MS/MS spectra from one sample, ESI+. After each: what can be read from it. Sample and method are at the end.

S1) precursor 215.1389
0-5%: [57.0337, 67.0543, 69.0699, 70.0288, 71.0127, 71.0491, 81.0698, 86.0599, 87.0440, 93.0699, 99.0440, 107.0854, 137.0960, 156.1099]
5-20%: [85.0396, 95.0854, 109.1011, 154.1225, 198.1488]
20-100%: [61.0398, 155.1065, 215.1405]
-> Not annotated. tR 137 s.

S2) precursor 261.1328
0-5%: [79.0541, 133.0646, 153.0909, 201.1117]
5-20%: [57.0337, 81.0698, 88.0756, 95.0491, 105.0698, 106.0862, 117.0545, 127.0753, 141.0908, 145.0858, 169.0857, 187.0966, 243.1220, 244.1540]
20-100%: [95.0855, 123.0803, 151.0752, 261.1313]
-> No confident match or formula. tR 139 s.

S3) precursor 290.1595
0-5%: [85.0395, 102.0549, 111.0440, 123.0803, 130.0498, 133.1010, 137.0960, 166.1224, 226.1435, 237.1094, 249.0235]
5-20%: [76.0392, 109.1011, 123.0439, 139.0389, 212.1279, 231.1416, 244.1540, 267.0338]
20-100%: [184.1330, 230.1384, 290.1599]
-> C13H24NO6+; most likely C13H23NO6 as [M+H]+. No structure assigned. Likely class: Carboxylic acids and derivatives. tR 146 s.
Peak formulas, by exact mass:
  290.1599: C13H24NO6+ (precursor)
  244.1540: C12H22NO4+ (loss of CH2O2)
  230.1384: C11H20NO4+ (loss of C2H4O2)
  212.1279: C11H18NO3+ (loss of C2H6O3)
  184.1330: C10H18NO2+ (loss of C3H6O4)
  139.0389: C7H7O3+ (loss of C6H17NO3)
  123.0439: C7H7O2+ (loss of C6H17NO4)
  109.1011: C8H13+ (loss of C5H11NO6)
  76.0392: C2H6NO2+

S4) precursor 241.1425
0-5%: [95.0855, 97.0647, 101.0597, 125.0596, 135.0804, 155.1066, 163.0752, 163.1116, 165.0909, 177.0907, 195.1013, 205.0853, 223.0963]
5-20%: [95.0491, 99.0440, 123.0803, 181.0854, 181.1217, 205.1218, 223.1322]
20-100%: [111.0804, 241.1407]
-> Unknown. tR 148 s.

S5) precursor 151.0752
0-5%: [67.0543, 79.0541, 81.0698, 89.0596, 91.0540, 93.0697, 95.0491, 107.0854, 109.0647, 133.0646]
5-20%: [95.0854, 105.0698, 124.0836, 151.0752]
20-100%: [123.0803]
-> Composition C9H11O2+; not identified further. tR 149 s.
Peak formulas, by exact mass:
  151.0752: C9H11O2+ (precursor)
  123.0803: C8H11O+ (loss of CO)
  105.0698: C8H9+ (loss of CH2O2)
  95.0854: C7H11+ (loss of C2O2)

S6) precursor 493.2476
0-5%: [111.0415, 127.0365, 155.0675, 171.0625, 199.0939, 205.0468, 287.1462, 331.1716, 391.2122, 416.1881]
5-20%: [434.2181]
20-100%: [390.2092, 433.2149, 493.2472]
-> Unknown. tR 149 s.

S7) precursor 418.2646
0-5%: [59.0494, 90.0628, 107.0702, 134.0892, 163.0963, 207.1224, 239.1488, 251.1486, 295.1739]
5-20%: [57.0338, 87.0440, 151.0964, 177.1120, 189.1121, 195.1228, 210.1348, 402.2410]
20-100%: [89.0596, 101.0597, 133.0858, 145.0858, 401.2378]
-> C17H40NO10+; most likely C17H36O10 as [M+NH4]+. No structure assigned. Likely class: Glycerolipids. tR 153 s.
Candidates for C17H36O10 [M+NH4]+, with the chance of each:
  OCCOCCOCCOCCOCCOCC(O)COCCOCCO (in silico): 8%
  OCCOCCOCCOCCOCC(O)COCCOCCOCCO (in silico): 7%
  something else: 85%
Peak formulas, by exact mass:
  401.2378: C17H37O10+ (loss of NH3)
  239.1488: C10H23O6+ (loss of C7H17NO4)
  207.1224: C9H19O5+
  195.1228: C8H19O5+
  189.1121: C9H17O4+
  177.1120: C8H17O4+
  151.0964: C6H15O4+
  145.0858: C7H13O3+
  133.0858: C6H13O3+
  107.0702: C4H11O3+
  101.0597: C5H9O2+
  89.0596: C4H9O2+
  87.0440: C4H7O2+
  57.0338: C3H5O+

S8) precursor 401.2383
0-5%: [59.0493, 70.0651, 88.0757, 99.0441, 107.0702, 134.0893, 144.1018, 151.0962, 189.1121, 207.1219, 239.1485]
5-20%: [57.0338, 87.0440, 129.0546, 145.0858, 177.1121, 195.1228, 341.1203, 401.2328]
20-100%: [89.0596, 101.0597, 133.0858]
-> C17H37O10+; most likely C17H36O10 as [M+H]+. No structure assigned. tR 153 s.
Candidates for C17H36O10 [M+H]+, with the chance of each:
  OCCOCCOCCOCCOCC(O)COCCOCCOCCO (in silico): 8%
  OCCOCCOCCOCCOCC(CO)OCCOCCOCCO (in silico): 3%
  something else: 89%
Peak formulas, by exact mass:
  195.1228: C8H19O5+
  189.1121: C9H17O4+
  177.1121: C8H17O4+
  145.0858: C7H13O3+
  133.0858: C6H13O3+
  129.0546: C6H9O3+
  107.0702: C4H11O3+
  101.0597: C5H9O2+
  89.0596: C4H9O2+
  87.0440: C4H7O2+
  57.0338: C3H5O+

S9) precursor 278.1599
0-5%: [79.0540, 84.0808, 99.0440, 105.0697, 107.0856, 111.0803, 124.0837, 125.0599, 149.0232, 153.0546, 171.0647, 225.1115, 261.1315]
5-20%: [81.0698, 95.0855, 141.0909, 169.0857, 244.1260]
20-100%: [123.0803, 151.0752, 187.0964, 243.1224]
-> C12H24NO6+; most likely C12H20O6 as [M+NH4]+. No structure assigned. tR 154 s.
Peak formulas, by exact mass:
  243.1224: C12H19O5+ (loss of H2O + NH3)
  187.0964: C9H15O4+ (loss of C3H9NO2)
  169.0857: C9H13O3+ (loss of C3H11NO3)
  151.0752: C9H11O2+ (loss of C3H13NO4)
  141.0909: C8H13O2+ (loss of C4H11NO4)
  123.0803: C8H11O+ (loss of C4H13NO5)
  105.0697: C8H9+ (loss of C4H15NO6)
  95.0855: C7H11+ (loss of C5H13NO6)
  81.0698: C6H9+ (loss of C6H15NO6)

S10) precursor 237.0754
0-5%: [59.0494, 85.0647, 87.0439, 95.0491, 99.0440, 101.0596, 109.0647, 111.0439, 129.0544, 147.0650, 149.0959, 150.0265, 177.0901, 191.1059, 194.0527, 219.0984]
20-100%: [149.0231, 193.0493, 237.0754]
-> Composition C12H13O5+; not identified further. tR 162 s.
Peak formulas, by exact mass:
  237.0754: C12H13O5+ (precursor)
  193.0493: C10H9O4+ (loss of C2H4O)
  149.0231: C8H5O3+ (loss of C4H8O2)

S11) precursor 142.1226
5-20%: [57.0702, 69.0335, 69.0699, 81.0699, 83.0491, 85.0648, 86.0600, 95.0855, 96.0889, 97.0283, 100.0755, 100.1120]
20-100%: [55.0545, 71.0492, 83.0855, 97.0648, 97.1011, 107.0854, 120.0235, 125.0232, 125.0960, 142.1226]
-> Composition C8H16NO+; not identified further. tR 163 s.
Peak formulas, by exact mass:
  142.1226: C8H16NO+ (precursor)
  125.0960: C8H13O+ (loss of NH3)
  107.0854: C8H11+ (loss of H2O + NH3)
  100.1120: C6H14N+ (loss of C2H2O)
  100.0755: C5H10NO+ (loss of C3H6)
  97.1011: C7H13+ (loss of CH3NO)
  97.0648: C6H9O+ (loss of C2H7N)
  95.0855: C7H11+ (loss of CH5NO)
  86.0600: C4H8NO+ (loss of C4H8)
  85.0648: C5H9O+ (loss of C3H7N)
  83.0855: C6H11+ (loss of C2H5NO)
  83.0491: C5H7O+ (loss of C3H9N)
  81.0699: C6H9+ (loss of C2H7NO)
  71.0492: C4H7O+ (loss of C4H9N)
  69.0699: C5H9+ (loss of C3H7NO)
  69.0335: C4H5O+ (loss of C4H11N)
  57.0702: C4H9+ (loss of C4H7NO)
  55.0545: C4H7+ (loss of C4H9NO)

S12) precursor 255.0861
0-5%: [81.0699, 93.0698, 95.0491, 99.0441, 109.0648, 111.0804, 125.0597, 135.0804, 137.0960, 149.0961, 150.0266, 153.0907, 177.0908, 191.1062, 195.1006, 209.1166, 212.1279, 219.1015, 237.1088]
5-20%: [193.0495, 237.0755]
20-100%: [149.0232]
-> C12H15O6+; most likely C12H14O6 as [M+H]+. No structure assigned. Likely class: Benzene and substituted derivatives. tR 164 s.
Candidates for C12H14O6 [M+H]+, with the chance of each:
  Bis(2-Hydroxyethyl) terephthalate, O=C(OCCO)c1ccc(C(=O)OCCO)cc1: 36%
  something else: 64%
Peak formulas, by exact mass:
  237.0755: C12H13O5+ (loss of H2O)
  193.0495: C10H9O4+ (loss of C2H6O2)
  149.0232: C8H5O3+ (loss of C4H10O3)

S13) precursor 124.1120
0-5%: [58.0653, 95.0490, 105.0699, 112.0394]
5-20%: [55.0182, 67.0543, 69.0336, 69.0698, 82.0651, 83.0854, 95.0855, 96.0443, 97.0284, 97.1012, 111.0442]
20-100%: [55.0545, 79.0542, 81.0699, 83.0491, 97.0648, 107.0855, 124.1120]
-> Composition C8H14N+; not identified further. tR 165 s.
Peak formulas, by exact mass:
  124.1120: C8H14N+ (precursor)
  107.0855: C8H11+ (loss of NH3)
  97.1012: C7H13+ (loss of HCN)
  95.0855: C7H11+ (loss of CH3N)
  83.0854: C6H11+ (loss of C2H3N)
  82.0651: C5H8N+ (loss of C3H6)
  81.0699: C6H9+ (loss of C2H5N)
  79.0542: C6H7+ (loss of C2H7N)
  69.0698: C5H9+ (loss of C3H5N)
  67.0543: C5H7+ (loss of C3H7N)
  58.0653: C3H8N+ (loss of C5H6)
  55.0545: C4H7+ (loss of C4H7N)

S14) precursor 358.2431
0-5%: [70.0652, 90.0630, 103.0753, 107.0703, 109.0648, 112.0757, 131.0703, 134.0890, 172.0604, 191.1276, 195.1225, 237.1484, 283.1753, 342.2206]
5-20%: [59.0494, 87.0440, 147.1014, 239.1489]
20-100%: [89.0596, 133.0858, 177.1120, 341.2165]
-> C15H36NO8+; most likely C15H32O8 as [M+NH4]+. No structure assigned. Likely class: Organooxygen compounds. tR 167 s.
Candidates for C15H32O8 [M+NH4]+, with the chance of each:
  COCCOCCOCCOCCOCCOCCOCCO: 30%
  OCCCOCCOCCOCCOCCOCCOCCO: 19%
  CC(O)COCCOCCOCCOCCOCCOCCO: 17%
  CC(CO)OCCOCCOCCOCCOCCOCCO (in silico): 3%
  something else: 31%
Peak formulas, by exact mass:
  341.2165: C15H33O8+ (loss of NH3)
  283.1753: C12H27O7+ (loss of C3H9NO)
  239.1489: C10H23O6+ (loss of C5H13NO2)
  191.1276: C9H19O4+ (loss of C6H17NO4)
  177.1120: C8H17O4+ (loss of C7H19NO4)
  147.1014: C7H15O3+
  133.0858: C6H13O3+
  89.0596: C4H9O2+
  87.0440: C4H7O2+
  59.0494: C3H7O+

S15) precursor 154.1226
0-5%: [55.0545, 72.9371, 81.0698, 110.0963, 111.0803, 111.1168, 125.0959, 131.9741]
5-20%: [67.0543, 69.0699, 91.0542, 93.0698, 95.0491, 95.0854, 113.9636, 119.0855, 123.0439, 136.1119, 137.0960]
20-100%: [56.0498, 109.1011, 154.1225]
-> Composition C9H16NO+; not identified further. tR 169 s.
Peak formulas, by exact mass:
  154.1225: C9H16NO+ (precursor)
  137.0960: C9H13O+ (loss of NH3)
  136.1119: C9H14N+ (loss of H2O)
  125.0959: C8H13O+ (loss of CH3N)
  119.0855: C9H11+ (loss of H2O + NH3)
  111.0803: C7H11O+ (loss of C2H5N)
  110.0963: C7H12N+ (loss of C2H4O)
  109.1011: C8H13+ (loss of CH3NO)
  95.0854: C7H11+ (loss of C2H5NO)
  95.0491: C6H7O+ (loss of C3H9N)
  93.0698: C7H9+ (loss of C2H7NO)
  91.0542: C7H7+ (loss of C2H9NO)
  81.0698: C6H9+ (loss of C3H7NO)
  69.0699: C5H9+ (loss of C4H7NO)
  67.0543: C5H7+ (loss of C4H9NO)
  56.0498: C3H6N+ (loss of C6H10O)
  55.0545: C4H7+ (loss of C5H9NO)

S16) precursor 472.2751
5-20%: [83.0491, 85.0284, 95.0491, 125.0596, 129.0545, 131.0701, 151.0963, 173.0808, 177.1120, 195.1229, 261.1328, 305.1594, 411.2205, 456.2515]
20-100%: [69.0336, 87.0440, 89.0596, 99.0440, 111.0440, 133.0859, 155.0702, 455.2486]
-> C20H42NO11+; most likely C20H38O11 as [M+NH4]+. No structure assigned. tR 171 s.
Candidates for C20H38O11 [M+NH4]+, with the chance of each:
  OCCOCCOCCOCCOC1COC2C(OCCOCCOCCO)COC12 (in silico): 12%
  OCCOCCOCCOCCOC=COC=COCCOCCOCCOCCO (in silico): 3%
  something else: 85%
Peak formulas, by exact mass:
  455.2486: C20H39O11+ (loss of NH3)
  411.2205: C18H35O10+ (loss of C2H7NO)
  195.1229: C8H19O5+
  177.1120: C8H17O4+
  173.0808: C8H13O4+
  155.0702: C8H11O3+
  151.0963: C6H15O4+
  133.0859: C6H13O3+
  131.0701: C6H11O3+
  129.0545: C6H9O3+
  125.0596: C7H9O2+
  111.0440: C6H7O2+
  99.0440: C5H7O2+
  95.0491: C6H7O+
  89.0596: C4H9O2+
  87.0440: C4H7O2+
  85.0284: C4H5O2+
  83.0491: C5H7O+
  69.0336: C4H5O+

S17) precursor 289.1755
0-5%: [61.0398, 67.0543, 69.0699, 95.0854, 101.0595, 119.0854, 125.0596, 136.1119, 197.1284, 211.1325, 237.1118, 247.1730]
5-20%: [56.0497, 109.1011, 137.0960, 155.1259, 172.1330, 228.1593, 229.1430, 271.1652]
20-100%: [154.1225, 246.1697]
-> C13H25N2O5+; most likely C13H24N2O5 as [M+H]+. No structure assigned. tR 172 s.
Peak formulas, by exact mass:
  271.1652: C13H23N2O4+ (loss of H2O)
  246.1697: C12H24NO4+ (loss of HNCO)
  229.1430: C12H21O4+ (loss of CH4N2O)
  228.1593: C12H22NO3+ (loss of CH3NO2)
  211.1325: C12H19O3+ (loss of CH6N2O2)
  197.1284: C10H17N2O2+ (loss of C3H8O3)
  172.1330: C9H18NO2+ (loss of C4H7NO3)
  154.1225: C9H16NO+ (loss of C4H9NO4)
  137.0960: C9H13O+ (loss of C4H12N2O4)
  109.1011: C8H13+ (loss of C5H12N2O5)
  69.0699: C5H9+
  67.0543: C5H7+
  56.0497: C3H6N+

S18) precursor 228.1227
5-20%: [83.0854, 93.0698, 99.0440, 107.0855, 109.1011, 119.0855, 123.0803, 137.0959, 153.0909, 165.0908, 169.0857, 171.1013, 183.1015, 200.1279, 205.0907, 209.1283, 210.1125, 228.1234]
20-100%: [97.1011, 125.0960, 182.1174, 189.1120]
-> Composition C11H18NO4+; not identified further. tR 173 s.
Peak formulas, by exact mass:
  228.1234: C11H18NO4+ (precursor)
  210.1125: C11H16NO3+ (loss of H2O)
  200.1279: C10H18NO3+ (loss of CO)
  189.1120: C9H17O4+ (loss of C2HN)
  183.1015: C10H15O3+ (loss of CH3NO)
  182.1174: C10H16NO2+ (loss of CH2O2)
  171.1013: C9H15O3+ (loss of C2H3NO)
  169.0857: C9H13O3+ (loss of C2H5NO)
  165.0908: C10H13O2+ (loss of CH5NO2)
  153.0909: C9H13O2+ (loss of C2H5NO2)
  137.0959: C9H13O+ (loss of C2H5NO3)
  125.0960: C8H13O+ (loss of C3H5NO3)
  123.0803: C8H11O+ (loss of C3H7NO3)
  119.0855: C9H11+ (loss of C2H7NO4)
  109.1011: C8H13+ (loss of C3H5NO4)
  107.0855: C8H11+ (loss of C3H7NO4)
  99.0440: C5H7O2+ (loss of C6H11NO2)
  97.1011: C7H13+ (loss of C4H5NO4)
  93.0698: C7H9+ (loss of C4H9NO4)
  83.0854: C6H11+ (loss of C5H7NO4)

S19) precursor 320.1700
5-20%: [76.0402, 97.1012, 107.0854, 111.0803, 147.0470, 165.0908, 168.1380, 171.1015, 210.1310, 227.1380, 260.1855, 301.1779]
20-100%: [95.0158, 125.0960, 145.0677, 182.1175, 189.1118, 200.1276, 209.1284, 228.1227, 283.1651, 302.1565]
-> C14H26NO7+; most likely C14H25NO7 as [M+H]+. No structure assigned. Likely class: Carboxylic acids and derivatives. tR 173 s.
Candidates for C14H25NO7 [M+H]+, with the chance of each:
  O=C(O)CNC(=O)CCCCCCCC(=O)OCC(O)CO (in silico): 18%
  something else: 82%
Peak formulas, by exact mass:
  228.1227: C11H18NO4+ (loss of C3H8O3)
  200.1276: C10H18NO3+ (loss of C4H8O4)
  189.1118: C9H17O4+ (loss of C5H9NO3)
  182.1175: C10H16NO2+ (loss of C4H10O5)
  171.1015: C9H15O3+ (loss of C5H11NO4)
  168.1380: C10H18NO+ (loss of C4H8O6)
  165.0908: C10H13O2+ (loss of C4H13NO5)
  125.0960: C8H13O+ (loss of C6H13NO6)
  111.0803: C7H11O+
  107.0854: C8H11+
  97.1012: C7H13+
  76.0402: C2H6NO2+

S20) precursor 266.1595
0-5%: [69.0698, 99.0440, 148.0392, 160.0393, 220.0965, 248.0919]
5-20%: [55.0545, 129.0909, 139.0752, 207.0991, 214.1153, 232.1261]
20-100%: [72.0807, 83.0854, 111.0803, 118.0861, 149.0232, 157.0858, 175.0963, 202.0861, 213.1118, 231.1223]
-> Composition C11H24NO6+; not identified further. Likely class: Hydroxy acids and derivatives. tR 173 s.
Peak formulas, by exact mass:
  231.1223: C11H19O5+ (loss of H2O + NH3)
  213.1118: C11H17O4+ (loss of 2 H2O + NH3)
  175.0963: C8H15O4+ (loss of C3H9NO2)
  157.0858: C8H13O3+ (loss of C3H11NO3)
  139.0752: C8H11O2+ (loss of C3H13NO4)
  129.0909: C7H13O2+ (loss of C4H11NO4)
  111.0803: C7H11O+ (loss of C4H13NO5)
  83.0854: C6H11+ (loss of C5H13NO6)
  55.0545: C4H7+

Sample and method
Source given for the study: built environment
MS platform: Q Exactive
Setting: teaching building
Method: C18 positive ESI Q Exactive Plus
Extract: 50% ethanol
Surface location: stair_handrail
Material: metal surface swab
Dataset: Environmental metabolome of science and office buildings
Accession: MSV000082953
